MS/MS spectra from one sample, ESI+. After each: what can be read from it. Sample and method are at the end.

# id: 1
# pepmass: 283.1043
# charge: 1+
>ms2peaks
169.1338, 854
152.0651, 695
152.0584, 123
151.0616, 9999 (C6H7N4O+)
122.0840, 170
101.0791, 124
100.0758, 2203 (C5H10NO+)
ID: Likely formula C11H14N4O5 ([M+H]+, ion C11H15N4O5+). RT 189 s. Collision energy 35.

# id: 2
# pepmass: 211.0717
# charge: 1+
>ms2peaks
211.0717, 9999 (precursor)
167.0815, 155
166.0696, 582
166.0620, 82
165.0661, 6318 (C8H9N2O2+)
150.9357, 78
137.0235, 549 (C7H5O3+)
86.0602, 87
70.0652, 151
ID: Likely formula C9H10N2O4 ([M+H]+, ion C9H11N2O4+). RT 190 s. Collision energy 35.

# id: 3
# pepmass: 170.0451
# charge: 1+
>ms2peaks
170.0451, 278 (precursor)
153.0660, 168
152.0346, 536 (C7H6NO3+)
125.0427, 372
124.0871, 437
124.0395, 5414 (C6H6NO2+)
100.0758, 112
96.0163, 527
95.0129, 9999 (C5H3O2+ (piece *C(=O)c1ccco1))
89.0712, 199
ID: C7H7NO4, seen as [M+H]+; assigned to N-(2-furoyl)glycine, O=C(O)CNC(=O)c1ccco1. Likely class: Carboxylic acids and derivatives. RT 190 s. Collision energy 35.
Chance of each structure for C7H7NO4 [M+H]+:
  N-(2-furoyl)glycine, O=C(O)CNC(=O)c1ccco1: 0.96
  other: 0.04

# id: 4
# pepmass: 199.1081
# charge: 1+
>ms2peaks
199.1080, 1492 (precursor)
182.0813, 185
181.0974, 267
181.0723, 216
171.0879, 107
158.1008, 453
157.0974, 6088 (C7H13N2O2+)
141.0742, 885
140.0708, 9999 (C7H10NO2+)
139.0868, 1590 (C7H11N2O+)
128.1071, 152
125.0598, 512 (C7H9O2+)
112.0394, 193
107.0491, 240
100.0760, 258
97.0649, 534 (C6H9O+)
79.0543, 129
74.0965, 320
ID: Likely formula C9H14N2O3 ([M+H]+, ion C9H15N2O3+). RT 190 s. Collision energy 35.

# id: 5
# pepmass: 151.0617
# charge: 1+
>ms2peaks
151.0616, 9999 (precursor)
124.0392, 51
110.0349, 257 (C4H4N3O+)
95.0128, 89
94.0401, 56 (C4H4N3+)
ID: Composition C6H7N4O+; not identified further. RT 190 s. Collision energy 35.

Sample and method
Instrument: Thermo Orbitrap Exploris 480
Run details: run type: pooled QC; material: Urine; sample source: Solvent Mixture; chromatography: Reversed phase; ACQUITY UPLC HSS C18 (100 x 2.1mm,1.8um)
Data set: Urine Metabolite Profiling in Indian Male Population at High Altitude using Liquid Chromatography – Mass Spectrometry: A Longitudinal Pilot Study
